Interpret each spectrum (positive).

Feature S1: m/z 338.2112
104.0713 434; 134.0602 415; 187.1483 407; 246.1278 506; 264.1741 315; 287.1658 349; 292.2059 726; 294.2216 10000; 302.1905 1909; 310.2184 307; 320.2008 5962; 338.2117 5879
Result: The ion is C22H28NO2+. Retention 10.7 min.
Assigned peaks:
338.2117: precursor
302.1905: C22H24N+
294.2216: C21H28N+
292.2059: C21H26N+
187.1483: C14H19+
134.0602: C8H8NO+
104.0713: C4H10NO2+

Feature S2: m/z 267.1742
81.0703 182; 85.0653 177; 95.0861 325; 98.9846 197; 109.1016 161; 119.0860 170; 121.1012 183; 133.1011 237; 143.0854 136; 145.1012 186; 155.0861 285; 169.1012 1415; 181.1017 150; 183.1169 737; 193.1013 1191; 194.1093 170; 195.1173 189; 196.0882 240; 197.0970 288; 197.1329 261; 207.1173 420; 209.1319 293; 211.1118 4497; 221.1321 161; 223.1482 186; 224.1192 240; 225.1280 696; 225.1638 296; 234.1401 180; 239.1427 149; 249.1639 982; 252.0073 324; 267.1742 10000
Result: The ion is C19H23O+. Retention 10.7 min.
Assigned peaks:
267.1742: precursor
249.1639: C19H21+
225.1638: C17H21+
225.1280: C16H17O+
223.1482: C17H19+
211.1118: C15H15O+
207.1173: C16H15+
197.1329: C15H17+
197.0970: C14H13O+
195.1173: C15H15+
193.1013: C15H13+
183.1169: C14H15+
169.1012: C13H13+
155.0861: C12H11+
121.1012: C9H13+
95.0861: C7H11+
81.0703: C6H9+

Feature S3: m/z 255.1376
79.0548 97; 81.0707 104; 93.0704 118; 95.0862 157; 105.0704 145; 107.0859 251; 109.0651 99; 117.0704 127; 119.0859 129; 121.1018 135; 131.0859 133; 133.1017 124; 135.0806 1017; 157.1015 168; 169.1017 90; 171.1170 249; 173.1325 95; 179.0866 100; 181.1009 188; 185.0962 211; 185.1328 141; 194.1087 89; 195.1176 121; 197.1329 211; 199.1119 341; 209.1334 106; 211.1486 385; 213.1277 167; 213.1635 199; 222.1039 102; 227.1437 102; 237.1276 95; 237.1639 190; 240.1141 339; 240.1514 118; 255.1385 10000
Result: The ion is C17H19O2+. Retention 10.7 min.
Assigned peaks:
255.1385: precursor
237.1276: C17H17O+
227.1437: C16H19O+
213.1277: C15H17O+
211.1486: C16H19+
209.1334: C16H17+
199.1119: C14H15O+
197.1329: C15H17+
195.1176: C15H15+
185.1328: C14H17+
185.0962: C13H13O+
181.1009: C14H13+
179.0866: C14H11+
173.1325: C13H17+
171.1170: C13H15+
169.1017: C13H13+
135.0806: C9H11O+
131.0859: C10H11+
121.1018: C9H13+
119.0859: C9H11+
117.0704: C9H9+
109.0651: C7H9O+
107.0859: C8H11+
105.0704: C8H9+
95.0862: C7H11+
93.0704: C7H9+
81.0707: C6H9+
79.0548: C6H7+

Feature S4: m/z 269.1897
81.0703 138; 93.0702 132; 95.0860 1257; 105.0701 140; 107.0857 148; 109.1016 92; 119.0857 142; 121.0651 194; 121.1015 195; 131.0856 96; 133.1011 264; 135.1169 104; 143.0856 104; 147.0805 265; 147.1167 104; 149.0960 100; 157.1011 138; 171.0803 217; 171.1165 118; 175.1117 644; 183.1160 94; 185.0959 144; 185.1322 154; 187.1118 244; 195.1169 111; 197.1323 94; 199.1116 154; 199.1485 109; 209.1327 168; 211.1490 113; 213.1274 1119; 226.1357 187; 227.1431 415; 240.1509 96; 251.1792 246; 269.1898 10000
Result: The ion is C19H25O+. Retention 10.8 min.
Assigned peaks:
269.1898: precursor
227.1431: C16H19O+
226.1357: C16H18O+•
213.1274: C15H17O+
211.1490: C16H19+
209.1327: C16H17+
199.1485: C15H19+
199.1116: C14H15O+
197.1323: C15H17+
195.1169: C15H15+
187.1118: C13H15O+
185.1322: C14H17+
185.0959: C13H13O+
175.1117: C12H15O+
171.1165: C13H15+
171.0803: C12H11O+
149.0960: C10H13O+
147.1167: C11H15+
147.0805: C10H11O+
143.0856: C11H11+
135.1169: C10H15+
131.0856: C10H11+
121.1015: C9H13+
121.0651: C8H9O+
119.0857: C9H11+
109.1016: C8H13+
107.0857: C8H11+
105.0701: C8H9+
95.0860: C7H11+
93.0702: C7H9+
81.0703: C6H9+

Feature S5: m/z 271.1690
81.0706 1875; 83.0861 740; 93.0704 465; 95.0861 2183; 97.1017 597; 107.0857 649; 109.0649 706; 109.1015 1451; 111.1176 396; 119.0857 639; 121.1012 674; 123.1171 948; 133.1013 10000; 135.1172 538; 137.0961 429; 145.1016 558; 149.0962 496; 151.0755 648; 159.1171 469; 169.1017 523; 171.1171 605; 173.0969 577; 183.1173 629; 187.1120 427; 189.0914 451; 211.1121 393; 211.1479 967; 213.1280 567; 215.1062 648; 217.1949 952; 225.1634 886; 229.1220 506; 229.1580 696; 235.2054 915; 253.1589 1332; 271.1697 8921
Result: The ion is C18H23O2+. Retention 10.6 min.
Assigned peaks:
271.1697: precursor
253.1589: C18H21O+
213.1280: C15H17O+
211.1479: C16H19+
189.0914: C12H13O2+
187.1120: C13H15O+
183.1173: C14H15+
171.1171: C13H15+
169.1017: C13H13+
159.1171: C12H15+
151.0755: C9H11O2+
149.0962: C10H13O+
137.0961: C9H13O+
135.1172: C10H15+
123.1171: C9H15+
121.1012: C9H13+
119.0857: C9H11+
109.1015: C8H13+
109.0649: C7H9O+
107.0857: C8H11+
97.1017: C7H13+
95.0861: C7H11+
93.0704: C7H9+
83.0861: C6H11+
81.0706: C6H9+

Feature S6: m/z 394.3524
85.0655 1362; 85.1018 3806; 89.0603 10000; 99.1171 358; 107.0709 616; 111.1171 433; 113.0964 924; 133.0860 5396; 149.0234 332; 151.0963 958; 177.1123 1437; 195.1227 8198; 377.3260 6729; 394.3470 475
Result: Ion C21H48NO5+, likely [M+NH4]+ of C21H44O5; structure open. Class: Organooxygen compounds. Retention 10.8 min.
Assigned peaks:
195.1227: C8H19O5+
151.0963: C6H15O4+
113.0964: C7H13O+
111.1171: C8H15+
107.0709: C4H11O3+
85.1018: C6H13+
85.0655: C5H9O+
Possible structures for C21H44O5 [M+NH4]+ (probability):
2-[2-[2-(2-tridecoxyethoxy)ethoxy]ethoxy]ethanol, CCCCCCCCCCCCCOCCOCCOCCOCCO, p=39%
2-[2-[2-[2-(11-methyldodecoxy)ethoxy]ethoxy]ethoxy]ethanol, CC(C)CCCCCCCCCCOCCOCCOCCOCCO, p=11%
CCCCCCCCCC(C)CCOCCOCCOCCOCCO (in silico), p=3%
not listed, p=47%

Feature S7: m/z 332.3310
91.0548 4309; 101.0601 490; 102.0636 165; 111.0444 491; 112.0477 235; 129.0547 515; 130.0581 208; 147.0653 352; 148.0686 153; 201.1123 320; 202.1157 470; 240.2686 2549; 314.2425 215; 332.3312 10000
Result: Benzyl-dimethyl-tetradecylammonium, CCCCCCCCCCCCCC[N+](C)(C)Cc1ccccc1 or a close isomer (C23H42N, [M]+). Class: Benzene and substituted derivatives. Retention 10.4 min.
Assigned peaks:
332.3312: precursor
240.2686: C16H34N+
91.0548: C7H7+
Possible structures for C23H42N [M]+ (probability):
Benzyl-dimethyl-tetradecylammonium, CCCCCCCCCCCCCC[N+](C)(C)Cc1ccccc1, p=95%
not listed, p=5%

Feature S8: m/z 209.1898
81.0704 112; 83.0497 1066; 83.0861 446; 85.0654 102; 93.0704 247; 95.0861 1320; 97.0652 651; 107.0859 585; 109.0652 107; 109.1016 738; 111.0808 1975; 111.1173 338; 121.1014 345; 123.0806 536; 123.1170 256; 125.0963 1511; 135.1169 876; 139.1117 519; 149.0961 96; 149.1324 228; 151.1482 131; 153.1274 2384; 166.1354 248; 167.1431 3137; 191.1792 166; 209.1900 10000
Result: The ion is C14H25O+. Class: Organooxygen compounds. Retention 10.4 min.
Assigned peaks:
209.1900: precursor
191.1792: C14H23+
167.1431: C11H19O+
153.1274: C10H17O+
151.1482: C11H19+
149.1324: C11H17+
139.1117: C9H15O+
135.1169: C10H15+
125.0963: C8H13O+
123.1170: C9H15+
123.0806: C8H11O+
121.1014: C9H13+
111.1173: C8H15+
111.0808: C7H11O+
109.1016: C8H13+
107.0859: C8H11+
97.0652: C6H9O+
95.0861: C7H11+
93.0704: C7H9+
83.0861: C6H11+
83.0497: C5H7O+

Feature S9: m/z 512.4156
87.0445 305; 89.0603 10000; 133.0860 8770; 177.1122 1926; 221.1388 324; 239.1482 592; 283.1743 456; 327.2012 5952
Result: Ion C26H58NO8+, likely [M+NH4]+ of C26H54O8; structure open. Class: Organooxygen compounds. Retention 10.6 min.
Assigned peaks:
177.1122: C8H17O4+
89.0603: C4H9O2+
Possible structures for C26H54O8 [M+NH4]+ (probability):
Dodecylheptaglycol, CCCCCCCCCCCCOCCOCCOCCOCCOCCOCCOCCO, p=30%
CCCCCCCCCCC(C)OCCOCCOCCOCCOCCOCCOCCO (in silico), p=5%
not listed, p=65%

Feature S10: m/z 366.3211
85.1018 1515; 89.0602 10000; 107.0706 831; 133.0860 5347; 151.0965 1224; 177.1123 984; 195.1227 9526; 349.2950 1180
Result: Ion C19H44NO5+, likely [M+NH4]+ of C19H40O5; structure open. Class: Organooxygen compounds. Retention 10.6 min.
Assigned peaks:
349.2950: C19H41O5+
195.1227: C8H19O5+
151.0965: C6H15O4+
107.0706: C4H11O3+
85.1018: C6H13+
Possible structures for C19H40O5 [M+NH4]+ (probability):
2-[2-[2-(2-undecoxyethoxy)ethoxy]ethoxy]ethanol, CCCCCCCCCCCOCCOCCOCCOCCO, p=49%
not listed, p=51%

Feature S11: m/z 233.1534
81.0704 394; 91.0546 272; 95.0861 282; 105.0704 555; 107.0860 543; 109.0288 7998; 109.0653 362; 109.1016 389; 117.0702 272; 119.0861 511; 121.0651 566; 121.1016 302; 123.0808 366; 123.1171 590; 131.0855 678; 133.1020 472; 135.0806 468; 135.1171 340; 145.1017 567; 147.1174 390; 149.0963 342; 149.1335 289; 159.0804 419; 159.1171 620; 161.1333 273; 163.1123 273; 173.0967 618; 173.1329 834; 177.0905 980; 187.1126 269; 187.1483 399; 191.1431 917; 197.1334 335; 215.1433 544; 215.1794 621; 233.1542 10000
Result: The ion is C15H21O2+. Retention 10.5 min.
Assigned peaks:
233.1542: precursor
215.1433: C15H19O+
197.1334: C15H17+
191.1431: C13H19O+
187.1483: C14H19+
173.1329: C13H17+
159.1171: C12H15+
159.0804: C11H11O+
149.0963: C10H13O+
147.1174: C11H15+
135.1171: C10H15+
135.0806: C9H11O+
131.0855: C10H11+
123.1171: C9H15+
123.0808: C8H11O+
121.0651: C8H9O+
119.0861: C9H11+
109.1016: C8H13+
109.0653: C7H9O+
109.0288: C6H5O2+
107.0860: C8H11+
105.0704: C8H9+
81.0704: C6H9+

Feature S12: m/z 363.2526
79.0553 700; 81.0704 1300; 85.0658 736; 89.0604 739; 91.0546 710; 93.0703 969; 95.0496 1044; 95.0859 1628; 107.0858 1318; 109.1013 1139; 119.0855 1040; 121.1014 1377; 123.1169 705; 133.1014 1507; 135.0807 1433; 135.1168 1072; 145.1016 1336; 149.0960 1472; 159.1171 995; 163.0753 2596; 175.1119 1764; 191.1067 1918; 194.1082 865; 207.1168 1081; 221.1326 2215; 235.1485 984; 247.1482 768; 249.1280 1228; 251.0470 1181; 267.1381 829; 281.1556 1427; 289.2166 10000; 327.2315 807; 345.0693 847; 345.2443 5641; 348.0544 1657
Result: The ion is C22H35O4+. Retention 11.0 min.
Assigned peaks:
345.2443: C22H33O3+
289.2166: C19H29O2+
247.1482: C19H19+
191.1067: C12H15O2+
175.1119: C12H15O+
163.0753: C10H11O2+
159.1171: C12H15+
149.0960: C10H13O+
135.1168: C10H15+
135.0807: C9H11O+
123.1169: C9H15+
121.1014: C9H13+
119.0855: C9H11+
109.1013: C8H13+
107.0858: C8H11+
95.0859: C7H11+
95.0496: C6H7O+
93.0703: C7H9+
91.0546: C7H7+
85.0658: C5H9O+
81.0704: C6H9+
79.0553: C6H7+

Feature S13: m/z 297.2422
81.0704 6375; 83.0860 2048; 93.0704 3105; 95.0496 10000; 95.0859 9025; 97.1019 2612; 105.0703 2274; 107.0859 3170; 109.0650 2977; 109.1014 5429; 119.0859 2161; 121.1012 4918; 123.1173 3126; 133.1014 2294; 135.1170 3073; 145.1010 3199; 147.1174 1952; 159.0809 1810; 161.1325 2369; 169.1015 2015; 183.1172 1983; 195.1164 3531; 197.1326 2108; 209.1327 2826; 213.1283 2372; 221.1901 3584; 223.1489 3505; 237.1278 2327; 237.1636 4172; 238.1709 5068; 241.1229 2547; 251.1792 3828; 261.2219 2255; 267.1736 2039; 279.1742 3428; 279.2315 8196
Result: The ion is C18H33O3+. Retention 10.5 min.
Assigned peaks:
261.2219: C18H29O+
221.1901: C15H25O+
161.1325: C12H17+
147.1174: C11H15+
135.1170: C10H15+
123.1173: C9H15+
121.1012: C9H13+
119.0859: C9H11+
109.1014: C8H13+
109.0650: C7H9O+
107.0859: C8H11+
105.0703: C8H9+
97.1019: C7H13+
95.0859: C7H11+
95.0496: C6H7O+
93.0704: C7H9+
83.0860: C6H11+
81.0704: C6H9+

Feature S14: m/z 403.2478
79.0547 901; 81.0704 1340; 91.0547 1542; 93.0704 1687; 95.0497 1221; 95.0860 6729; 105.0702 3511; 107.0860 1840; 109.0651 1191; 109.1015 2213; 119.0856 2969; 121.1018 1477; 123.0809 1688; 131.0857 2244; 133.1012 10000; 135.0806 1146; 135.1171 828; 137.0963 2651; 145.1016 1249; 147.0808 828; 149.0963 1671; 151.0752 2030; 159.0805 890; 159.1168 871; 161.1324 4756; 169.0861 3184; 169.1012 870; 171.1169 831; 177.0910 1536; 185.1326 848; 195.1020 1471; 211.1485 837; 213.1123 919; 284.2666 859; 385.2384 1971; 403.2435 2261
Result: The ion is C24H35O5+. Retention 10.5 min.
Assigned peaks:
385.2384: C24H33O4+
213.1123: C11H17O4+
211.1485: C16H19+
195.1020: C11H15O3+
185.1326: C14H17+
177.0910: C11H13O2+
171.1169: C13H15+
169.1012: C13H13+
169.0861: C9H13O3+
161.1324: C12H17+
159.1168: C12H15+
159.0805: C11H11O+
151.0752: C9H11O2+
149.0963: C10H13O+
147.0808: C10H11O+
137.0963: C9H13O+
135.1171: C10H15+
135.0806: C9H11O+
131.0857: C10H11+
123.0809: C8H11O+
121.1018: C9H13+
119.0856: C9H11+
109.1015: C8H13+
109.0651: C7H9O+
107.0860: C8H11+
105.0702: C8H9+
95.0860: C7H11+
95.0497: C6H7O+
93.0704: C7H9+
91.0547: C7H7+
81.0704: C6H9+
79.0547: C6H7+

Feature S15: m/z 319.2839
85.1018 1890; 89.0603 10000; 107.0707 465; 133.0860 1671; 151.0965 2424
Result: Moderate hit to Triethylene Glycol Monododecyl Ether, CCCCCCCCCCCCOCCOCCOCCO; C18H38O4 as [M+H]+. The formula is firmer than the structure. The spectrum does not place double bonds or branches. Retention 10.9 min.
Assigned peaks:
151.0965: C6H15O4+
107.0707: C4H11O3+
85.1018: C6H13+

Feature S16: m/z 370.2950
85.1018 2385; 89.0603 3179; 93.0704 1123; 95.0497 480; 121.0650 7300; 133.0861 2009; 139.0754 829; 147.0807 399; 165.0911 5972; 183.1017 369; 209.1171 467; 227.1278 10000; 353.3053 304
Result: Ion C21H40NO4+, likely [M+NH4]+ of C21H36O4; structure open. Retention 10.7 min.
Assigned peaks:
227.1278: C12H19O4+
165.0911: C10H13O2+
139.0754: C8H11O2+
121.0650: C8H9O+
95.0497: C6H7O+
93.0704: C7H9+
85.1018: C6H13+
Possible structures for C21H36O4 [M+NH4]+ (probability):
CCCCCCC(C)(C)c1ccc(OCCOCCOCCO)cc1, p=29%
not listed, p=71%

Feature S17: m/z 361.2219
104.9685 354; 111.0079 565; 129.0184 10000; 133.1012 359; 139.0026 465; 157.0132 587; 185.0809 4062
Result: Tributyl citrate, CCCCOC(=O)CC(O)(CC(=O)OCCCC)C(=O)OCCCC or a close isomer (C18H32O7, [M+H]+). Class: Carboxylic acids and derivatives. Retention 10.5 min.
Assigned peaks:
185.0809: C9H13O4+
157.0132: C6H5O5+
129.0184: C5H5O4+
111.0079: C5H3O3+
Possible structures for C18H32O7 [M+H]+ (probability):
Tributyl citrate, CCCCOC(=O)CC(O)(CC(=O)OCCCC)C(=O)OCCCC, p=29%
tris(2-methylpropyl) 2-hydroxypropane-1,2,3-tricarboxylate, CC(C)COC(=O)CC(O)(CC(=O)OCC(C)C)C(=O)OCC(C)C, p=4%
not listed, p=67%

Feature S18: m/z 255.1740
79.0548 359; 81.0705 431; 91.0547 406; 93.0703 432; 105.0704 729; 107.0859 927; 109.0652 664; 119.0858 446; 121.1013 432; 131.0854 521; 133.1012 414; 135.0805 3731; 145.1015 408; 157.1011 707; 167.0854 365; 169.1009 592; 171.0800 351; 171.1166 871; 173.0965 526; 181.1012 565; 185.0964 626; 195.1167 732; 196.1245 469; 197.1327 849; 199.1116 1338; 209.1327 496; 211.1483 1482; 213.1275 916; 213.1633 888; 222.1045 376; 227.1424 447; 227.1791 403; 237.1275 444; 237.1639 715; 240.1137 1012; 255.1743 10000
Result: The ion is C18H23O+. Retention 10.6 min.
Assigned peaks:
255.1743: precursor
237.1639: C18H21+
213.1275: C15H17O+
211.1483: C16H19+
209.1327: C16H17+
199.1116: C14H15O+
197.1327: C15H17+
196.1245: C15H16+•
195.1167: C15H15+
185.0964: C13H13O+
181.1012: C14H13+
171.1166: C13H15+
169.1009: C13H13+
167.0854: C13H11+
135.0805: C9H11O+
131.0854: C10H11+
121.1013: C9H13+
119.0858: C9H11+
109.0652: C7H9O+
107.0859: C8H11+
105.0704: C8H9+
93.0703: C7H9+
91.0547: C7H7+
81.0705: C6H9+
79.0548: C6H7+

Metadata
Source given for the study: environmental samples
MS platform: Q Exactive
Preparation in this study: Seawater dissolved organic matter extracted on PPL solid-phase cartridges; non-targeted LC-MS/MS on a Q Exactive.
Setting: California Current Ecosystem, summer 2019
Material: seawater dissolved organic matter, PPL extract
Extract: PPL solid-phase extraction
Data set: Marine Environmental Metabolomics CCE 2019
